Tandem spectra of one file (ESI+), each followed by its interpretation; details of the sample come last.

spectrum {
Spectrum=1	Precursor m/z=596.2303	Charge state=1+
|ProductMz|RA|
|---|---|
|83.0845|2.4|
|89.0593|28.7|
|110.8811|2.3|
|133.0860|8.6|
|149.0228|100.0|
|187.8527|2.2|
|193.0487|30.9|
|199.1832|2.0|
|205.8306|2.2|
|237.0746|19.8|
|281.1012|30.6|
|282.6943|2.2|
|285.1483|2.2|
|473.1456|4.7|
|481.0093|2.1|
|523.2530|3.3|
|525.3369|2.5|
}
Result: C28H38NO13+; most likely C28H34O13 as [M+NH4]+. No structure assigned. (p = 0.98). Retention 11.0 min.
Possible structures for C28H34O13 [M+NH4]+ (probability): O=C(OCCOCCO)c1ccccc1C(=O)OCCOCCOC(=O)c1ccccc1C(=O)OCCOCCO, p=0.27; something else, p=0.73
Peak formulas, by exact mass: 89.0593 C4H9O2+; 133.0860 C6H13O3+; 149.0228 C8H5O3+; 193.0487 C10H9O4+; 237.0746 C12H13O5+; 281.1012 C14H17O6+

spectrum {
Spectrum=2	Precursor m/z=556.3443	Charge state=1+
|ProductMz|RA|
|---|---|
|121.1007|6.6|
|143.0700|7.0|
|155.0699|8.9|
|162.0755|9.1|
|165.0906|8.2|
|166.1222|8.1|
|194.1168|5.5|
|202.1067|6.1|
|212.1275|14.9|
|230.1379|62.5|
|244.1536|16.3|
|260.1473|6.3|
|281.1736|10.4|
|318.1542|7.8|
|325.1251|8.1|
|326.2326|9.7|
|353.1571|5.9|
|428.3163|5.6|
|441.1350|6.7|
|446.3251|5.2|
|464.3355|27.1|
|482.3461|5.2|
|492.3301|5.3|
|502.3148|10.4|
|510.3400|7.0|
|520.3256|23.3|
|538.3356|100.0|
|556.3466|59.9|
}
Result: Composition C29H50NO9+; not identified further. (p = 0.98). Retention 10.5 min.
Peak formulas, by exact mass: 121.1007 C9H13+; 143.0700 C7H11O3+; 155.0699 C8H11O3+; 162.0755 C6H12NO4+; 165.0906 C10H13O2+; 166.1222 C10H16NO+; 194.1168 C11H16NO2+; 202.1067 C9H16NO4+; 212.1275 C11H18NO3+; 230.1379 C11H20NO4+; 244.1536 C12H22NO4+; 260.1473 C12H22NO5+; 281.1736 C16H25O4+; 318.1542 C14H24NO7+; 326.2326 C18H32NO4+; 353.1571 C18H25O7+; 446.3251 C27H44NO4+ loss of C2H6O5; 464.3355 C27H46NO5+ loss of C2H4O4; 482.3461 C27H48NO6+ loss of C2H2O3; 492.3301 C28H46NO6+ loss of CH2O2 + H2O; 502.3148 C29H44NO6+ loss of 3 H2O; 510.3400 C28H48NO7+ loss of CH2O2; 520.3256 C29H46NO7+ loss of 2 H2O; 538.3356 C29H48NO8+ loss of H2O; 556.3466 precursor

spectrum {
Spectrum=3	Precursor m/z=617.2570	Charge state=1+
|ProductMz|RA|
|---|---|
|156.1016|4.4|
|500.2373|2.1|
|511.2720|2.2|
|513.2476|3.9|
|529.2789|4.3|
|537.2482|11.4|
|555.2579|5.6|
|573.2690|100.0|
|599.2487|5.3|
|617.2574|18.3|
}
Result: C33H37N4O8+; most likely C33H36N4O8 as [M+H]+. No structure assigned. Class: Tetrapyrroles and derivatives. (p = 0.98). Retention 11.3 min.
Peak formulas, by exact mass: 156.1016 C8H14NO2+; 529.2789 C31H37N4O4+ loss of C2O4; 555.2579 C32H35N4O5+ loss of CH2O3; 573.2690 C32H37N4O6+ loss of CO2; 599.2487 C33H35N4O7+ loss of H2O; 617.2574 precursor

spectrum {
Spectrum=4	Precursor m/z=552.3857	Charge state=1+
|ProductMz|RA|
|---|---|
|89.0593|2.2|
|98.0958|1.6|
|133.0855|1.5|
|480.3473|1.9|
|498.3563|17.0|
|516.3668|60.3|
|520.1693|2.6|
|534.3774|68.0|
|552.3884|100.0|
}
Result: Composition C31H54NO7+; not identified further. (p = 0.99). Retention 10.7 min.
Peak formulas, by exact mass: 498.3563 C31H48NO4+ loss of 3 H2O; 516.3668 C31H50NO5+ loss of 2 H2O; 534.3774 C31H52NO6+ loss of H2O; 552.3884 precursor

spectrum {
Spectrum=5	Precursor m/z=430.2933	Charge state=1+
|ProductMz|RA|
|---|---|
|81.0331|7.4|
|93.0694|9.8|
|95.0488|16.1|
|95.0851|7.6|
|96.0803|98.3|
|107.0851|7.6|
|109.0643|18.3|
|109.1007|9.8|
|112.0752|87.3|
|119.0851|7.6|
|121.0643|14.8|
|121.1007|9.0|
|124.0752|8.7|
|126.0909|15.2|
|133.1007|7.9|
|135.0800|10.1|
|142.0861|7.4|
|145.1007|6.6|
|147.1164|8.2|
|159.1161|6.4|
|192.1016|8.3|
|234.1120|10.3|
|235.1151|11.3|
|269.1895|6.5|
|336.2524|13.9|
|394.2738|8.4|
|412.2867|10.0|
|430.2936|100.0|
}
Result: Composition C26H40NO4+; not identified further. (p = 1.00). Retention 11.1 min.
Peak formulas, by exact mass: 81.0331 C5H5O+; 93.0694 C7H9+; 95.0488 C6H7O+; 95.0851 C7H11+; 96.0803 C6H10N+; 107.0851 C8H11+; 109.0643 C7H9O+; 109.1007 C8H13+; 112.0752 C6H10NO+; 119.0851 C9H11+; 121.0643 C8H9O+; 121.1007 C9H13+; 124.0752 C7H10NO+; 126.0909 C7H12NO+; 133.1007 C10H13+; 135.0800 C9H11O+; 142.0861 C7H12NO2+; 145.1007 C11H13+; 147.1164 C11H15+; 159.1161 C12H15+; 192.1016 C11H14NO2+; 234.1120 C13H16NO3+ loss of C13H24O; 269.1895 C19H25O+ loss of C7H15NO3; 336.2524 C20H34NO3+ loss of C6H6O; 394.2738 C26H36NO2+ loss of 2 H2O; 430.2936 precursor

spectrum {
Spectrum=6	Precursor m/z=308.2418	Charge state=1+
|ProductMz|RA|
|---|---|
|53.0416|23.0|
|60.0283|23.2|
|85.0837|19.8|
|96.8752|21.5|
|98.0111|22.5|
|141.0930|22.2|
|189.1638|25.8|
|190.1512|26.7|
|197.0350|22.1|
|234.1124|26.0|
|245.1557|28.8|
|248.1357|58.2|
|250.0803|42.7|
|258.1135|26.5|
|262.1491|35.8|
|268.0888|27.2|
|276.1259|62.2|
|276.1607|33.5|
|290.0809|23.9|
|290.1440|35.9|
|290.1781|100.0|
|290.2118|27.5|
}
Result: Unknown. Retention 11.1 min.

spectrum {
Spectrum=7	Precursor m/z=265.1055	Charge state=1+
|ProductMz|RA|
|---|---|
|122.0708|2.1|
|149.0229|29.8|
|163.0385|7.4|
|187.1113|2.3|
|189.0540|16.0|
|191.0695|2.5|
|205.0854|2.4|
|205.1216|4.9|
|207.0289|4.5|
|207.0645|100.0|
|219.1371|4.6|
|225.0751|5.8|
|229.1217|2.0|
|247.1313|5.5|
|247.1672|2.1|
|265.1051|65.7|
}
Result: Composition C14H17O5+; not identified further. (p = 1.00). Retention 10.2 min.
Peak formulas, by exact mass: 149.0229 C8H5O3+ loss of C6H12O2; 163.0385 C9H7O3+ loss of C5H10O2; 189.0540 C11H9O3+ loss of C3H8O2; 207.0289 C10H7O5+ loss of C4H10; 207.0645 C11H11O4+ loss of C3H6O; 225.0751 C11H13O5+ loss of C3H4; 265.1051 precursor

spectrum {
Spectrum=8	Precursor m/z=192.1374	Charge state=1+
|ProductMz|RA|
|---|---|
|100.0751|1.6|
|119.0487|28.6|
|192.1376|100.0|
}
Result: Composition C12H18NO+; not identified further. Class: Benzene and substituted derivatives. (p = 1.00). Retention 11.6 min.
Peak formulas, by exact mass: 100.0751 C5H10NO+ loss of C7H8; 119.0487 C8H7O+ loss of C4H11N; 192.1376 precursor

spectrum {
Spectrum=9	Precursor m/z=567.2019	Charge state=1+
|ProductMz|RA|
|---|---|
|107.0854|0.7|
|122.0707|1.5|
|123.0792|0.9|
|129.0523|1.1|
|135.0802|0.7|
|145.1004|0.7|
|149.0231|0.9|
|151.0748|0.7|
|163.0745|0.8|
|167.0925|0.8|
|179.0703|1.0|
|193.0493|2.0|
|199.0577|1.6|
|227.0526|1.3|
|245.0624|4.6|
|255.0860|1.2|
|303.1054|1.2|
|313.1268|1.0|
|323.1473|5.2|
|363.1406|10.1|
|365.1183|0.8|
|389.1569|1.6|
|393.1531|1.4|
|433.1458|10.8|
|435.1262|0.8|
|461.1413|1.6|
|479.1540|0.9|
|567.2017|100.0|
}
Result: C25H36NaO13+; most likely C25H36O13 as [M+Na]+. No structure assigned. (p = 0.94). Retention 10.8 min.
Peak formulas, by exact mass: 107.0854 C8H11+; 123.0792 C8H11O+; 129.0523 C4H10NaO3+; 135.0802 C9H11O+; 145.1004 C11H13+; 149.0231 C8H5O3+; 151.0748 C9H11O2+; 163.0745 C10H11O2+; 179.0703 C10H11O3+; 193.0493 C10H9O4+; 199.0577 C7H12NaO5+; 227.0526 C8H12NaO6+; 245.0624 C8H14NaO7+; 255.0860 C12H15O6+; 303.1054 C13H19O8+; 313.1268 C15H21O7+; 323.1473 C17H23O6+; 363.1406 C17H24NaO7+; 365.1183 C16H22NaO8+; 393.1531 C20H25O8+ loss of C5H11NaO5; 433.1458 C20H26NaO9+ loss of C5H10O4; 435.1262 C19H24NaO10+ loss of C6H12O3; 479.1540 C23H27O11+ loss of C2H9NaO2; 567.2017 precursor

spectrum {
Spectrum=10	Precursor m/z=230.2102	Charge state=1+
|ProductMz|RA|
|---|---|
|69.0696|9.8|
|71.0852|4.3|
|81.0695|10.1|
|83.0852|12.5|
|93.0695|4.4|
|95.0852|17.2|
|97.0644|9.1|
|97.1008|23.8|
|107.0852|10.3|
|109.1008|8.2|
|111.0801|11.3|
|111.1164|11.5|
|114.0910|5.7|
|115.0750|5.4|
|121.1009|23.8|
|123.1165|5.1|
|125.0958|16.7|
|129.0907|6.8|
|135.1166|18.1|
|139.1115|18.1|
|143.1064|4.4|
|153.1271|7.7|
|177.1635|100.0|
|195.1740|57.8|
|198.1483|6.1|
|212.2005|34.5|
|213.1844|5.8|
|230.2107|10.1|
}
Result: Composition C13H28NO2+; not identified further. Class: Fatty Acyls. (p = 0.99). Retention 11.4 min.
Peak formulas, by exact mass: 69.0696 C5H9+ loss of C8H19NO2; 71.0852 C5H11+ loss of C8H17NO2; 81.0695 C6H9+ loss of C7H19NO2; 83.0852 C6H11+ loss of C7H17NO2; 93.0695 C7H9+ loss of C6H19NO2; 95.0852 C7H11+ loss of C6H17NO2; 97.0644 C6H9O+ loss of C7H19NO; 97.1008 C7H13+ loss of C6H15NO2; 107.0852 C8H11+ loss of C5H17NO2; 109.1008 C8H13+ loss of C5H15NO2; 111.0801 C7H11O+ loss of C6H17NO; 111.1164 C8H15+ loss of C5H13NO2; 114.0910 C6H12NO+ loss of C7H16O; 115.0750 C6H11O2+ loss of C7H17N; 121.1009 C9H13+ loss of C4H15NO2; 123.1165 C9H15+ loss of C4H13NO2; 125.0958 C8H13O+ loss of C5H15NO; 129.0907 C7H13O2+ loss of C6H15N; 135.1166 C10H15+ loss of C3H13NO2; 143.1064 C8H15O2+ loss of C5H13N; 153.1271 C10H17O+ loss of C3H11NO; 177.1635 C13H21+ loss of 2 H2O + NH3; 195.1740 C13H23O+ loss of H2O + NH3; 212.2005 C13H26NO+ loss of H2O; 213.1844 C13H25O2+ loss of NH3; 230.2107 precursor

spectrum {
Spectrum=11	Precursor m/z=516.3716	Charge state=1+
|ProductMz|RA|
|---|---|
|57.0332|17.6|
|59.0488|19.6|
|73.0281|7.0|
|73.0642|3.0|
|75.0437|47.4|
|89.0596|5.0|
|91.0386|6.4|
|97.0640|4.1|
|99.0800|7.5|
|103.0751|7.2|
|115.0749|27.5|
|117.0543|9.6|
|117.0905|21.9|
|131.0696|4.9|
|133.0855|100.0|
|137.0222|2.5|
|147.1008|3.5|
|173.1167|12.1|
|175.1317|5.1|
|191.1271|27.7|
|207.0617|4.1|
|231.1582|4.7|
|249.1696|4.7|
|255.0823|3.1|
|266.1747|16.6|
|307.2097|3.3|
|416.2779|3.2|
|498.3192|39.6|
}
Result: C24H54NO10+; most likely C24H50O10 as [M+NH4]+. No structure assigned. (p = 0.95). Retention 10.4 min.
Peak formulas, by exact mass: 57.0332 C3H5O+; 59.0488 C3H7O+; 73.0281 C3H5O2+; 75.0437 C3H7O2+; 89.0596 C4H9O2+; 91.0386 C3H7O3+; 97.0640 C6H9O+; 99.0800 C6H11O+; 103.0751 C5H11O2+; 115.0749 C6H11O2+; 117.0543 C5H9O3+; 117.0905 C6H13O2+; 131.0696 C6H11O3+; 133.0855 C6H13O3+; 173.1167 C9H17O3+; 175.1317 C9H19O3+; 191.1271 C9H19O4+; 231.1582 C12H23O4+; 249.1696 C12H25O5+; 266.1747 C15H24NO3+

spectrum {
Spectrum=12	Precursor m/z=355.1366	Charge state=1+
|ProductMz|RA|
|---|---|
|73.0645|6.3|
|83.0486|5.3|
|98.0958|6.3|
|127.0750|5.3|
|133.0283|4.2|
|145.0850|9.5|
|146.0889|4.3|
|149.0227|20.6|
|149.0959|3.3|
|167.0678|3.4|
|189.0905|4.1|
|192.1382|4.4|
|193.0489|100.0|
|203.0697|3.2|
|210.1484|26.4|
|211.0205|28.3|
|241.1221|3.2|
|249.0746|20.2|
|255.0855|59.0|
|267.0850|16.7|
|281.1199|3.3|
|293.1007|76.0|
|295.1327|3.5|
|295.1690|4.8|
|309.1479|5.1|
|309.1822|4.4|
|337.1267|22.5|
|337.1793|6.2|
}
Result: C17H23O8+; most likely C17H22O8 as [M+H]+. No structure assigned. (p = 0.83). Retention 10.2 min.
Peak formulas, by exact mass: 73.0645 C4H9O+; 83.0486 C5H7O+; 127.0750 C7H11O2+; 133.0283 C8H5O2+; 145.0850 C7H13O3+; 149.0227 C8H5O3+; 189.0905 C12H13O2+ loss of C5H10O6; 193.0489 C10H9O4+ loss of C7H14O4; 249.0746 C13H13O5+ loss of C4H10O3; 255.0855 C12H15O6+ loss of C5H8O2; 267.0850 C13H15O6+ loss of C4H8O2; 293.1007 C15H17O6+ loss of C2H6O2; 337.1267 C17H21O7+ loss of H2O

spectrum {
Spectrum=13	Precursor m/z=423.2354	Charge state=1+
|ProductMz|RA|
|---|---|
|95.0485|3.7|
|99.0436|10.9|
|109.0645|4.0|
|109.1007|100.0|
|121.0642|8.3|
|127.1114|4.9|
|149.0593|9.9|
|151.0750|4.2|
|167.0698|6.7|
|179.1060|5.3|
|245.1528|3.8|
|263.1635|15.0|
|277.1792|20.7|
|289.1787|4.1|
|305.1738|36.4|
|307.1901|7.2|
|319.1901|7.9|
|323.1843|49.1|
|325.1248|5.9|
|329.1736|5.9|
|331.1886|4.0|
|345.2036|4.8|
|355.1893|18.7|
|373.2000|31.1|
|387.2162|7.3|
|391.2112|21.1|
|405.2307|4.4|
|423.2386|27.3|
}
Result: Composition C23H35O7+; not identified further. (p = 0.97). Retention 10.6 min.
Peak formulas, by exact mass: 99.0436 C5H7O2+; 109.0645 C7H9O+; 109.1007 C8H13+; 121.0642 C8H9O+; 127.1114 C8H15O+; 149.0593 C9H9O2+; 151.0750 C9H11O2+; 167.0698 C9H11O3+; 179.1060 C11H15O2+; 263.1635 C16H23O3+ loss of C7H12O4; 277.1792 C17H25O3+ loss of C6H10O4; 289.1787 C18H25O3+ loss of C5H10O4; 305.1738 C18H25O4+ loss of C5H10O3; 307.1901 C18H27O4+ loss of C5H8O3; 319.1901 C19H27O4+ loss of C4H8O3; 323.1843 C18H27O5+ loss of C5H8O2; 329.1736 C20H25O4+ loss of C3H10O3; 331.1886 C20H27O4+ loss of C3H8O3; 345.2036 C21H29O4+ loss of C2H6O3; 355.1893 C22H27O4+ loss of CH8O3; 373.2000 C22H29O5+ loss of CH6O2; 387.2162 C23H31O5+ loss of 2 H2O; 391.2112 C22H31O6+ loss of CH4O; 423.2386 precursor

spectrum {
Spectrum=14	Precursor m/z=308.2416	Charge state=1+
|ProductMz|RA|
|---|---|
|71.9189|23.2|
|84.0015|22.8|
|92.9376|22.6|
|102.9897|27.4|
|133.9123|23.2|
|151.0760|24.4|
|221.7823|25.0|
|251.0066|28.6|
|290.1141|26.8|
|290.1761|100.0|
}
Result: Unknown. Retention 11.1 min.

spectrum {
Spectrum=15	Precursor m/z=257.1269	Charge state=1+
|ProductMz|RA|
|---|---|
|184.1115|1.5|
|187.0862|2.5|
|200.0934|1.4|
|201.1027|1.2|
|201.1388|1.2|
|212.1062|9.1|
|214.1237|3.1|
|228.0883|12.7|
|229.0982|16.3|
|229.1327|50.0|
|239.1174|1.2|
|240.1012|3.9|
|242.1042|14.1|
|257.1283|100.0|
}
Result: Composition C15H17N2O2+; not identified further. (p = 1.00). Retention 10.8 min.
Peak formulas, by exact mass: 187.0862 C11H11N2O+ loss of C4H6O; 212.1062 C14H14NO+ loss of CH3NO; 228.0883 C13H12N2O2+•; 229.1327 C14H17N2O+ loss of CO; 240.1012 C15H14NO2+ loss of NH3; 242.1042 C14H14N2O2+•; 257.1283 precursor

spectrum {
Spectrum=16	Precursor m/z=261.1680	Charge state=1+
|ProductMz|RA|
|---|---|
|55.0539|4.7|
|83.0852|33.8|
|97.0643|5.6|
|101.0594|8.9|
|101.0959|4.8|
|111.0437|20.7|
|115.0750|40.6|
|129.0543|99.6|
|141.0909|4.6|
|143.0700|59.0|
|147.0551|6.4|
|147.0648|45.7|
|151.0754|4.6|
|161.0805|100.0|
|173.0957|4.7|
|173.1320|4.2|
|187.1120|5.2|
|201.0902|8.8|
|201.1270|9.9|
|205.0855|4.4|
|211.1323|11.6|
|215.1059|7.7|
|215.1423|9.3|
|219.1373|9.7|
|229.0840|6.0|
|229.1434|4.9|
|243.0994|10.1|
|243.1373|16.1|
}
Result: C13H25O5+; most likely C13H24O5 as [M+H]+. No structure assigned. (p = 0.96). Retention 10.5 min.
Possible structures for C13H24O5 [M+H]+ (probability): 6-O-(6-hydroxyhexyl) 1-O-methyl hexanedioate, COC(=O)CCCCC(=O)OCCCCCCO, p=0.10; something else, p=0.90
Peak formulas, by exact mass: 55.0539 C4H7+; 83.0852 C6H11+ loss of C7H14O5; 97.0643 C6H9O+ loss of C7H16O4; 101.0594 C5H9O2+ loss of C8H16O3; 101.0959 C6H13O+ loss of C7H12O4; 111.0437 C6H7O2+ loss of C7H18O3; 115.0750 C6H11O2+ loss of C7H14O3; 129.0543 C6H9O3+ loss of C7H16O2; 141.0909 C8H13O2+ loss of C5H12O3; 143.0700 C7H11O3+ loss of C6H14O2; 147.0648 C6H11O4+ loss of C7H14O; 161.0805 C7H13O4+ loss of C6H12O; 173.0957 C12H13O+ loss of CH12O4; 211.1323 C12H19O3+ loss of CH6O2; 229.1434 C12H21O4+ loss of CH4O

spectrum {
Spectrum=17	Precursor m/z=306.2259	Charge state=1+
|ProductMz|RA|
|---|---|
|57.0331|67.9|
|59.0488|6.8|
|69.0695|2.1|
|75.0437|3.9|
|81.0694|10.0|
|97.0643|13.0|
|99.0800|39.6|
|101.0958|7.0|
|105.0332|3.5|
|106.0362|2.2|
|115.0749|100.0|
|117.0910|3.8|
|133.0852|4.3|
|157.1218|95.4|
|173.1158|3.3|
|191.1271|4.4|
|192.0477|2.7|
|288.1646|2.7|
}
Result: C15H32NO5+; most likely C15H28O5 as [M+NH4]+. No structure assigned. (p = 0.96). Retention 11.7 min.
Possible structures for C15H28O5 [M+NH4]+ (probability): C=CCOCC(C)OCC(C)OCC(C)OCC1CO1 (in silico), p=0.09; C=CCOC(C)COC(C)COC(C)COCC1CO1, p=0.04; something else, p=0.87
Peak formulas, by exact mass: 57.0331 C3H5O+; 59.0488 C3H7O+; 81.0694 C6H9+; 97.0643 C6H9O+; 99.0800 C6H11O+; 101.0958 C6H13O+; 115.0749 C6H11O2+ loss of C9H21NO3; 133.0852 C6H13O3+ loss of C9H19NO2; 157.1218 C9H17O2+ loss of C6H15NO3; 191.1271 C9H19O4+ loss of C6H13NO

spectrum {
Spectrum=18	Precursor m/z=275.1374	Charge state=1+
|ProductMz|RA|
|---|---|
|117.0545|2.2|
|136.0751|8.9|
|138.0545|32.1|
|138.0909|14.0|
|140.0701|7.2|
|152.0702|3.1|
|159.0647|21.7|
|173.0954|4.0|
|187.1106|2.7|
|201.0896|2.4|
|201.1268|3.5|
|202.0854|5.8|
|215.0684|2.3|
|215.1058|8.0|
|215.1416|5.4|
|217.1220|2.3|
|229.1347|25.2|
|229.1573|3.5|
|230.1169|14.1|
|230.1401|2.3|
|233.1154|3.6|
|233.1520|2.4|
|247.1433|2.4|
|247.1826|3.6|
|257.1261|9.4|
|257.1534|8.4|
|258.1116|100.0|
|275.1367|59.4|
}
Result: Composition C15H19N2O3+; not identified further. (p = 0.98). Retention 10.6 min.
Peak formulas, by exact mass: 136.0751 C8H10NO+ loss of C7H9NO2; 138.0545 C7H8NO2+ loss of C8H11NO; 138.0909 C8H12NO+ loss of C7H7NO2; 140.0701 C7H10NO2+ loss of C8H9NO; 202.0854 C12H12NO2+ loss of C3H7NO; 215.1058 C14H15O2+ loss of CH4N2O; 230.1169 C14H16NO2+ loss of CH3NO; 258.1116 C15H16NO3+ loss of NH3; 275.1367 precursor

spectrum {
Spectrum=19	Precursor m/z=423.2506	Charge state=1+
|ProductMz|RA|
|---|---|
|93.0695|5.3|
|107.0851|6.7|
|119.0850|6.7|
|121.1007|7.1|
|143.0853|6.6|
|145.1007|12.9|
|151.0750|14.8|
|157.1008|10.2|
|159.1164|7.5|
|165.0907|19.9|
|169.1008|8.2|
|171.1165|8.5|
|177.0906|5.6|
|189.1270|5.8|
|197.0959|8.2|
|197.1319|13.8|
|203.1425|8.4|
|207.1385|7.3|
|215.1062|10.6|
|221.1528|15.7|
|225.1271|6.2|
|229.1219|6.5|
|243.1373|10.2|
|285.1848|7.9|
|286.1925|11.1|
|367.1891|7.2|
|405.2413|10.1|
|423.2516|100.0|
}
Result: Composition C27H35O4+; not identified further. (p = 0.97). Retention 11.4 min.
Peak formulas, by exact mass: 93.0695 C7H9+; 107.0851 C8H11+; 119.0850 C9H11+; 121.1007 C9H13+; 143.0853 C11H11+; 145.1007 C11H13+; 151.0750 C9H11O2+; 157.1008 C12H13+; 159.1164 C12H15+; 165.0907 C10H13O2+; 169.1008 C13H13+; 171.1165 C13H15+; 177.0906 C11H13O2+; 189.1270 C13H17O+; 197.0959 C14H13O+; 197.1319 C15H17+; 203.1425 C14H19O+; 215.1062 C14H15O2+; 221.1528 C14H21O2+; 225.1271 C16H17O+ loss of C11H18O3; 229.1219 C15H17O2+ loss of C12H18O2; 243.1373 C16H19O2+ loss of C11H16O2; 285.1848 C19H25O2+ loss of C8H10O2; 286.1925 C19H26O2+•; 367.1891 C23H27O4+ loss of C4H8; 405.2413 C27H33O3+ loss of H2O; 423.2516 precursor

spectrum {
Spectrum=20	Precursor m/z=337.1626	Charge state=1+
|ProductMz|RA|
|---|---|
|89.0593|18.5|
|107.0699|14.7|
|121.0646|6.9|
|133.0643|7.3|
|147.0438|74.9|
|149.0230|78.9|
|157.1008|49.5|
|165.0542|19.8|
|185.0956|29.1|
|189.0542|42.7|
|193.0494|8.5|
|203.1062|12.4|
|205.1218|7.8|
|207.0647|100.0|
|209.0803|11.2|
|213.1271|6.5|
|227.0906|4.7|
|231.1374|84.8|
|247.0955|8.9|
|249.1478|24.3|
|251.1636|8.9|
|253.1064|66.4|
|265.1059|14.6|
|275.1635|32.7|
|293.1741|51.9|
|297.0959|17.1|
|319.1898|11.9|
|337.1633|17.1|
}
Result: C18H25O6+; most likely C18H24O6 as [M+H]+. No structure assigned. (p = 0.85). Retention 11.5 min.
Peak formulas, by exact mass: 89.0593 C4H9O2+; 107.0699 C4H11O3+; 121.0646 C8H9O+; 133.0643 C9H9O+; 147.0438 C9H7O2+ loss of C9H18O4; 149.0230 C8H5O3+ loss of C10H20O3; 157.1008 C12H13+ loss of C6H12O6; 165.0542 C9H9O3+ loss of C9H16O3; 185.0956 C13H13O+ loss of C5H12O5; 189.0542 C11H9O3+ loss of C7H16O3; 193.0494 C10H9O4+ loss of C8H16O2; 203.1062 C13H15O2+ loss of C5H10O4; 205.1218 C13H17O2+ loss of C5H8O4; 207.0647 C11H11O4+ loss of C7H14O2; 209.0803 C11H13O4+ loss of C7H12O2; 213.1271 C15H17O+ loss of C3H8O5; 227.0906 C11H15O5+ loss of C7H10O; 231.1374 C15H19O2+ loss of C3H6O4; 247.0955 C14H15O4+ loss of C4H10O2; 249.1478 C15H21O3+ loss of C3H4O3; 251.1636 C15H23O3+ loss of C3H2O3; 253.1064 C13H17O5+ loss of C5H8O; 265.1059 C14H17O5+ loss of C4H8O; 275.1635 C17H23O3+ loss of CH2O3; 293.1741 C17H25O4+ loss of CO2; 337.1633 precursor

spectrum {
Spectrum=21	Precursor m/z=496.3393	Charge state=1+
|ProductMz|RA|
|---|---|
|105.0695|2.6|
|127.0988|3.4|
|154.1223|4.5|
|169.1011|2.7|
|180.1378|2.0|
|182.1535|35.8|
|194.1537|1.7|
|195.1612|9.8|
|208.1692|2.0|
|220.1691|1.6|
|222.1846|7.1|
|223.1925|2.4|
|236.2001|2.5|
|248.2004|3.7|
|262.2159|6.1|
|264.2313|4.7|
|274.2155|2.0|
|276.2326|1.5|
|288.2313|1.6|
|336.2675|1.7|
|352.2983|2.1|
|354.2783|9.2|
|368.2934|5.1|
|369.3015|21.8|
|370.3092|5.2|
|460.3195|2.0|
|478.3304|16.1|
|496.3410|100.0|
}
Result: Composition C31H46NO4+; not identified further. (p = 0.91). Retention 11.5 min.
Peak formulas, by exact mass: 105.0695 C8H9+; 154.1223 C9H16NO+; 169.1011 C13H13+; 180.1378 C11H18NO+; 182.1535 C11H20NO+; 194.1537 C12H20NO+; 208.1692 C13H22NO+; 220.1691 C14H22NO+; 222.1846 C14H24NO+; 236.2001 C15H26NO+; 248.2004 C16H26NO+; 262.2159 C17H28NO+; 264.2313 C17H30NO+; 274.2155 C18H28NO+; 288.2313 C19H30NO+; 336.2675 C24H34N+ loss of C7H12O4; 352.2983 C25H38N+ loss of C6H8O4; 354.2783 C24H36NO+ loss of C7H10O3; 368.2934 C25H38NO+ loss of C6H8O3; 369.3015 C25H39NO+•; 370.3092 C25H40NO+ loss of C6H6O3; 460.3195 C31H42NO2+ loss of 2 H2O; 478.3304 C31H44NO3+ loss of H2O; 496.3410 precursor

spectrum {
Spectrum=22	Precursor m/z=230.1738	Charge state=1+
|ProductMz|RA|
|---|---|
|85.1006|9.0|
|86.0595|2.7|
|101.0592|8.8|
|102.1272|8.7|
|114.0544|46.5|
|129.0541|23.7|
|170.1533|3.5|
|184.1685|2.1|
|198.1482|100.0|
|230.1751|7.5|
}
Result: C12H24NO3+; most likely C12H23NO3 as [M+H]+. No structure assigned. Class: Fatty Acyls. (p = 0.99). Retention 10.3 min.
Peak formulas, by exact mass: 85.1006 C6H13+ loss of C6H11NO3; 101.0592 C5H9O2+ loss of C7H15NO; 102.1272 C6H16N+ loss of C6H8O3; 114.0544 C5H8NO2+ loss of C7H16O; 129.0541 C6H9O3+ loss of C6H15N; 198.1482 C11H20NO2+ loss of CH4O; 230.1751 precursor

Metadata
Source given for the study: environmental samples
Instrument: LTQ Orbitrap Elite
Material: bulk seawater dissolved organic matter
Extract: solid phase extraction, PPL 200 mg
Study: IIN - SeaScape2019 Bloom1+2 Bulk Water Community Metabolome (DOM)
